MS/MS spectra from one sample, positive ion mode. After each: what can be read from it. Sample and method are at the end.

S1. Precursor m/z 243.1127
76.0507 5
98.0603 100 C5H8NO+
126.0549 69 C6H8NO2+
130.9379 7
158.1996 5
192.1776 5
243.1148 23 precursor
Ion C14H15N2O2+, likely [M+H]+ of C14H14N2O2; structure open. RT = 8.1 min

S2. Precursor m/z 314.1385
121.0645 2
147.0438 100 C9H7O2+
151.0754 4 C9H11O2+
314.1360 16 precursor
Composition C18H20NO4+; not identified further. RT = 8.1 min

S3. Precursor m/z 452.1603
67.9184 2
106.0655 1 C7H8N+
120.0443 3 C7H6NO+
132.0442 28 C8H6NO+
134.0600 2 C8H8NO+
150.0547 9 C8H8NO2+
235.0877 1
249.0651 2 C15H9N2O2+
263.0815 2 C16H11N2O2+
276.1013 16 C18H14NO2+
292.0968 1 C18H14NO3+
303.1123 1
304.0970 3 C19H14NO3+
305.1285 1 C19H17N2O2+
306.1120 3 C19H16NO3+
307.1067 2 C18H15N2O3+
319.1075 2 C19H15N2O3+
333.1225 2 C20H17N2O3+
423.1321 5
434.1491 4 C27H20N3O3+ loss of H2O
435.1333 4 C27H19N2O4+ loss of NH3
452.1595 100 precursor
Ion C27H22N3O4+, likely [M+H]+ of C27H21N3O4; structure open. RT = 8.2 min

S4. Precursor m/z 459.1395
85.0286 4
120.0444 100 C7H6NO+
128.8492 2
134.0599 3
138.0545 2
146.0595 4 C9H8NO+
160.0390 56 C9H6NO2+
212.0697 2
224.0705 3
242.0805 5 C14H12NO3+
260.0907 6 C14H14NO4+
278.1010 6
279.0745 4
296.1110 4
297.0863 54 C16H13N2O4+
410.1154 1
Ion C22H23N2O9+, likely [M+H]+ of C22H22N2O9; structure open. RT = 8.2 min

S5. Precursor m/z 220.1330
55.0549 9 C4H7+
83.0495 100 C5H7O+
100.0760 1
121.0648 40 C8H9O+ loss of C5H9NO
138.0912 5 C8H12NO+ loss of C5H6O
160.0840 2
190.0941 8
202.0943 3
220.1328 31 precursor
Composition C13H18NO2+; not identified further. RT = 8.2 min

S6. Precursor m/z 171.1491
55.0549 1
72.0449 16 C3H6NO+ loss of C6H13N
72.9377 1
83.0859 4 C6H11+ loss of C3H8N2O
89.0712 41 C3H9N2O+ loss of C6H10
120.0237 1
128.9509 1
130.0077 2
147.9682 1
148.0182 4
153.9815 1
171.1488 100 precursor
Ion C9H19N2O+, likely [M+H]+ of C9H18N2O; structure open. RT = 8.3 min.
Candidates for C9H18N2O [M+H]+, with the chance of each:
3-Cyclohexyl-1,1-dimethylurea, CN(C)C(=O)NC1CCCCC1 0.50
none of these 0.50

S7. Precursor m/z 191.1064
67.0547 2
81.0702 2
91.0545 3 C7H7+
93.0701 3 C7H9+ loss of C5H6O2
97.0650 2
105.0698 2 C8H9+ loss of C4H6O2
107.0856 5 C8H11+ loss of C4H4O2
119.0854 4 C9H11+ loss of C3H4O2
121.1010 7 C9H13+ loss of C3H2O2
129.0697 3 C10H9+ loss of C2H6O2
131.0854 12 C10H11+ loss of C2H4O2
135.1167 7 C10H15+ loss of C2O2
145.1009 19 C11H13+ loss of CH2O2
147.1165 9 C11H15+ loss of CO2
149.0959 10 C10H13O+ loss of C2H2O
155.0853 4 C12H11+ loss of 2 H2O
163.0750 7 C10H11O2+ loss of C2H4
163.1114 60 C11H15O+ loss of CO
167.9768 3
173.0958 28 C12H13O+ loss of H2O
181.1221 5
191.1063 100 precursor
Composition C12H15O2+; not identified further. RT = 8.4 min

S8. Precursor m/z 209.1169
67.0547 19 C5H7+
81.0702 13 C6H9+
83.0495 24 C5H7O+
93.0701 14 C7H9+
97.0650 9 C6H9O+
107.0857 11 C8H11+
109.1012 8 C8H13+
111.0441 100 C6H7O2+ loss of C6H10O
111.0805 33 C7H11O+ loss of C5H6O2
121.1011 11 C9H13+ loss of C3H4O3
125.0596 9 C7H9O2+ loss of C5H8O
131.0854 12 C10H11+ loss of C2H6O3
135.1166 27 C10H15+ loss of C2H2O3
145.1009 19 C11H13+ loss of CH2O2 + H2O
149.0958 14 C10H13O+ loss of C2H4O2
153.1271 41 C10H17O+ loss of C2O2
163.1114 58 C11H15O+ loss of CH2O2
173.0957 16 C12H13O+ loss of 2 H2O
181.1219 44 C11H17O2+ loss of CO
191.0699 43
191.1062 76 C12H15O2+ loss of H2O
209.1168 74 precursor
Composition C12H17O3+; not identified further. RT = 8.4 min

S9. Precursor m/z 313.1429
63.9541 3
65.0165 2
108.9828 3
112.1215 2
119.0489 4 C8H7O+
121.8618 2
137.0595 23 C8H9O2+
151.0752 81 C9H11O2+
155.0819 2
157.0649 6 C11H9O+
189.0907 50 C12H13O2+
221.0963 4 C16H13O+ loss of C3H8O3
239.0697 11 C15H11O3+ loss of C4H10O
249.0912 4 C17H13O2+ loss of C2H8O2
253.1209 8
281.1152 7
313.1428 100 precursor
Composition C19H21O4+; not identified further. RT = 8.4 min

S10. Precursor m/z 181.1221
55.0184 14 C3H3O+
67.0548 18 C5H7+
79.0546 11 C6H7+
81.0702 13 C6H9+
83.0495 28 C5H7O+ loss of C6H10O
93.0701 23 C7H9+ loss of C4H8O2
107.0493 9 C7H7O+ loss of C4H10O
107.0857 11 C8H11+ loss of C3H6O2
111.0805 50 C7H11O+ loss of C4H6O
111.9685 12
116.9719 21
119.0856 10 C9H11+ loss of C2H6O2
121.1012 23 C9H13+ loss of C2H4O2
135.1167 26 C10H15+ loss of CH2O2
139.0751 30 C8H11O2+ loss of C3H6
139.9878 16
145.1010 16 C11H13+ loss of 2 H2O
153.1271 18 C10H17O+ loss of CO
157.9736 13
163.0386 13
163.1114 41 C11H15O+ loss of H2O
181.1219 100 precursor
Composition C11H17O2+; not identified further. RT = 8.4 min

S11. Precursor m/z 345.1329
137.0596 10 C8H9O2+
149.0588 3
153.0548 5 C8H9O3+
161.0591 5 C10H9O2+
175.0749 3
177.0544 2
179.0699 3
203.0700 11 C12H11O3+
221.0590 3
221.0792 2
225.0907 3
253.0856 18 C16H13O3+ loss of C3H8O3
267.1006 6 C17H15O3+ loss of C2H6O3
277.0856 6 C18H13O3+ loss of CH8O3
285.1115 100 C17H17O4+ loss of C2H4O2
295.0968 7 C18H15O4+ loss of CH6O2
299.1265 2
309.1111 11 C19H17O4+ loss of 2 H2O
313.1056 2
322.0350 5
327.1219 98 C19H19O5+ loss of H2O
345.1313 28 precursor
Ion C19H21O6+, likely [M+H]+ of C19H20O6; structure open. RT = 8.4 min

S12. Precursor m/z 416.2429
52.0031 2
80.0642 2
170.0329 3
218.8396 3
280.8100 2
352.2246 3
362.2118 14 C24H28NO2+ loss of 3 H2O
380.2219 38 C24H30NO3+ loss of 2 H2O
398.1400 3
398.1833 5
398.2320 51 C24H32NO4+ loss of H2O
416.2424 100 precursor
Ion C24H34NO5+, likely [M+H]+ of C24H33NO5; structure open. RT = 8.5 min.
Candidates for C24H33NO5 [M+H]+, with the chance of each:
CC12CCC(O)CC1CCC1C2C(=O)C(O)C2(C)C(c3ccc(=O)[nH]c3)CCC12O 0.10
CC12CCC3C(CCC4(O)CC(O)CCC34C=O)C1(O)CCC2c1ccc(=O)[nH]c1 0.04
none of these 0.86

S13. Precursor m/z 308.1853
121.0648 100 C8H9O+
136.0756 1
138.0912 7 C8H12NO+
153.0906 1
262.1797 1
280.0957 3
290.1743 42 C17H24NO3+ loss of H2O
308.1856 17 precursor
Ion C17H26NO4+, likely [M+H]+ of C17H25NO4; structure open. RT = 8.6 min.
Candidates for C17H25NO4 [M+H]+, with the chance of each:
O=C(O)CCCCCCCC(=O)NCCc1ccc(O)cc1 (in silico) 0.16
none of these 0.84

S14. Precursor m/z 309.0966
69.0339 2
81.0338 2
81.0702 2
85.0287 2
93.0701 1
99.0805 1
107.0857 1
109.0286 2
109.0648 1
121.0648 30 C8H9O+
122.0681 18
127.0389 2
138.0911 2
139.0945 2
147.0438 100 C9H7O2+
165.0542 5 C9H9O3+
263.2007 2
273.1844 3
290.1752 1
291.0855 10 C15H15O6+ loss of H2O
291.1737 15
309.0943 8 precursor
Composition C15H17O7+; not identified further. RT = 8.6 min

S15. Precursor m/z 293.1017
71.0496 3
85.0652 6 C5H9O+
95.0493 3
113.0598 24 C6H9O2+
131.0490 1
163.0386 100 C9H7O3+
181.0493 2
275.2006 3
293.1015 65 precursor
Composition C15H17O6+; not identified further. RT = 8.7 min.
Candidates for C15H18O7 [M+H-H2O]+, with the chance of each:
CC1OCC(O)C(O)C1OC(=O)C=Cc1ccc(O)c(O)c1 0.12
none of these 0.88

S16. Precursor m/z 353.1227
69.0340 2 C4H5O+
81.0339 4 C5H5O+
85.0287 2 C4H5O2+
99.0446 1
109.0285 4 C6H5O2+
127.0393 2
163.0743 1 C10H11O2+
191.0699 100 C11H11O3+
209.0809 4 C11H13O4+
335.1117 26 C17H19O7+ loss of H2O
353.1218 23 precursor
Level 3: related to the [M+H-H2O]+ ion of Glucopyranose, 1-O-[(2E)-3-(2-hydroxyphenyl)-1-oxo-2-propen-1-yl]-, O=C(C=Cc1ccccc1O)OC1OC(CO)C(O)C(O)C1O, with +C2H4O (+44.0262 Da). Ion formula C17H21O8+. Treat the relationship as a lead only. RT = 8.7 min

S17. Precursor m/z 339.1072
69.0351 2
81.0349 2
85.0300 2
109.0284 3 C6H5O2+
127.0396 2
145.0281 7
177.0544 100 C10H9O3+
195.0648 5 C10H11O4+
245.0904 1
264.1015 2
290.0807 3
321.0959 13 C16H17O7+ loss of H2O
Level 3: related to the [M+H-H2O]+ ion of Glucopyranose, 1-O-[(2E)-3-(2-hydroxyphenyl)-1-oxo-2-propen-1-yl]-, O=C(C=Cc1ccccc1O)OC1OC(CO)C(O)C(O)C1O, with +CH2O (+30.0106 Da). That gives C16H19O8+. The formula is firmer than the structure. RT = 8.8 min

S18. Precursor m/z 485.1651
71.0496 18 C4H7O+
75.0446 1
83.0493 2
85.0287 26 C4H5O2+
127.0389 2
129.0546 11 C6H9O3+
137.0595 2
145.0283 5 C9H5O2+
147.0650 2
177.0543 100 C10H9O3+
179.0698 2
195.0651 3
287.0902 2
305.1008 3
321.0962 9 C16H17O7+
323.1119 3
339.1068 8 C16H19O8+
485.1639 8 precursor
Composition C22H29O12+; not identified further. RT = 8.8 min

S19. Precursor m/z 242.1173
105.0336 100 C7H5O+
121.0647 52 C8H9O+
242.1170 32 precursor
Composition C15H16NO2+; not identified further. Class: Phenols. RT = 8.9 min

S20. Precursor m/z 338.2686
113.0598 7 C6H9O2+
121.0651 4 C8H9O+
204.1014 3
271.9084 2
279.1950 43 C17H27O3+ loss of C3H9N
338.2681 100 precursor
Composition C20H36NO3+; not identified further. RT = 8.9 min

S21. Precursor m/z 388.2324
71.0498 4
85.0285 2
85.0650 5 C5H9O+
89.0600 8 C4H9O2+
107.0857 10 C8H11+
109.1011 2
119.0855 4
121.1011 14 C9H13+
131.0857 5 C10H11+
133.0857 6 C6H13O3+
133.1010 37 C10H13+
135.0803 4 C9H11O+
163.1477 14 C12H19+
173.1324 27 C13H17+
191.1427 100 C13H19O+
209.1539 5 C13H21O2+
215.0906 11 C10H15O5+
233.1014 10 C10H17O6+
311.2196 2
353.1962 13 C19H29O6+ loss of H2O + NH3
371.2278 10
388.2306 5 precursor
Ion C19H34NO7+, likely [M+NH4]+ of C19H30O7; structure open. RT = 9.0 min.
Candidates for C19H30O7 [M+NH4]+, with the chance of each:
CC(=O)C=CC1C(C)=CC(OC2OC(CO)C(O)C(O)C2O)CC1(C)C 0.16
none of these 0.84

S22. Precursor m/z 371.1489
137.0595 49 C8H9O2+
167.0699 21 C9H11O3+
187.0753 11 C12H11O2+
217.0855 44 C13H13O3+
233.0958 5 C17H13O+
247.0961 25 C14H15O4+
249.0906 7 C17H13O2+
261.0910 9 C18H13O2+
277.0858 8 C18H13O3+ loss of C3H10O3
281.1165 6 C18H17O3+ loss of C3H6O3
285.0760 7 C16H13O5+ loss of C5H10O
293.1171 12 C19H17O3+ loss of C2H6O3
300.0987 57 C17H16O5+•
301.1067 12 C17H17O5+ loss of C4H6O
309.1110 19 C19H17O4+ loss of C2H6O2
313.1074 7 C18H17O5+ loss of C3H6O
321.1118 28 C20H17O4+ loss of CH6O2
326.1142 19 C19H18O5+•
339.1224 6 C20H19O5+ loss of CH4O
341.1376 29 C20H21O5+ loss of CH2O
353.1379 72 C21H21O5+ loss of H2O
371.1472 100 precursor
Composition C21H23O6+; not identified further. RT = 9.1 min

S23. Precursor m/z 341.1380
137.0595 62 C8H9O2+
151.0752 4 C9H11O2+
165.0545 6 C9H9O3+
175.0752 15 C11H11O2+
177.0545 7 C10H9O3+
187.0751 38 C12H11O2+
189.0912 11 C12H13O2+
217.0852 18 C13H13O3+
239.0702 8 C15H11O3+
259.0753 5 C18H11O2+ loss of C2H10O3
263.1066 15 C18H15O2+ loss of C2H6O3
270.0879 36 C16H14O4+•
271.0960 56 C16H15O4+ loss of C4H6O
279.1005 9 C18H15O3+ loss of C2H6O2
283.0956 8 C17H15O4+ loss of C3H6O
291.1006 57 C19H15O3+ loss of CH6O2
296.1042 6
308.1036 8 C19H16O4+•
311.1270 18 C19H19O4+ loss of CH2O
313.1428 5 C19H21O4+ loss of CO
323.1270 77 C20H19O4+ loss of H2O
341.1375 100 precursor
Composition C20H21O5+; not identified further. RT = 9.3 min

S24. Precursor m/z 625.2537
60.9730 2
73.0167 2
114.0142 2
121.0648 49 C8H9O+
201.0543 40 C12H9O3+
244.0594 5 C13H10NO4+
250.7591 2
272.1268 6
297.1112 5 C18H17O4+
323.0908 8 C19H15O5+
325.1061 8 C19H17O5+
351.0857 5 C20H15O6+
364.1169 5 C21H18NO5+
368.1112 5
460.1730 4
462.1893 8
488.1696 100 C28H26NO7+
625.2530 15 precursor
Ion C36H37N2O8+, likely [M+H]+ of C36H36N2O8; structure open. RT = 9.3 min.
Candidates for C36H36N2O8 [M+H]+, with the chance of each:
Cannabisin D, COc1cc(C2c3cc(O)c(OC)cc3C=C(C(=O)NCCc3ccc(O)cc3)C2C(=O)NCCc2ccc(O)cc2)ccc1O 0.10
Grossamide or its isomer, COc1cc(C2Oc3c(OC)cc(C=CC(=O)NCCc4ccc(O)cc4)cc3C2C(=O)NCCc2ccc(O)cc2)ccc1O 0.09
Heliotropamide, COc1cc(C=C2C(=O)N(CCc3ccc(O)cc3)C(c3ccc(O)c(OC)c3)C2C(=O)NCCc2ccc(O)cc2)ccc1O 0.05
COc1cc(C=C(C(=O)NCCc2ccc(O)cc2)C(=Cc2ccc(O)c(OC)c2)C(=O)NCCc2ccc(O)cc2)ccc1O 0.05
COc1cc(C2c3cc(O)c(OC)cc3C(=CC(=O)NCCc3ccc(O)cc3)C2C(=O)NCCc2ccc(O)cc2)ccc1O 0.05
none of these 0.66

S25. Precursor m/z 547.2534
50.9142 1
95.0287 1
145.0282 5 C9H5O2+
158.8151 1
175.8464 1
177.0543 100 C10H9O3+
191.1426 6 C13H19O+
195.0647 2
209.1528 11 C13H21O2+
315.1068 1
316.0264 1
321.0946 2
339.1066 12 C16H19O8+
374.9476 1
406.2282 2
435.9012 1
510.5970 1
Composition C29H39O10+; not identified further. RT = 9.5 min

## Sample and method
Species: Solanum
MS platform: Q Exactive Plus
Preparation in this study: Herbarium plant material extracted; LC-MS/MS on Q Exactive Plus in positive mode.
Method: positive mode, Q Exactive Plus
Material: herbarium plant specimen
Title: RFA Herbarium Solanum samples 2018
Keywords: Solanum, Herbarium
Repository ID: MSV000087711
